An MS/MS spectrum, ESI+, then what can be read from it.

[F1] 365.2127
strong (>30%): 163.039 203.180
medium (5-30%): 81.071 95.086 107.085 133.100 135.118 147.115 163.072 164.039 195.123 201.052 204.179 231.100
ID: Composition C24H29O3+; not identified further. Likely class: Coumarins and derivatives. (p = 0.99). RT = 11.7 min.
Peak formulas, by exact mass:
81.071 C6H9+
95.086 C7H11+
107.085 C8H11+
135.118 C10H15+
163.039 C9H7O3+
203.180 C15H23+
Structure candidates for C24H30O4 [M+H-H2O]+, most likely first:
C=C1CCC2C(C)(C)C(O)CCC2(C)C1COc1ccc2ccc(=O)oc2c1 (0.06)
Farnesiferol B, C=C1CCC(O)C(C)(C)C1CCC(C)=CCOc1ccc2ccc(=O)oc2c1 (0.05)
other (0.89)

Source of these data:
Acquired on: Maxis II HD Bruker q-TOF
Method: filtering window 7 Da
Material: NIH natural products library plate 15
Study: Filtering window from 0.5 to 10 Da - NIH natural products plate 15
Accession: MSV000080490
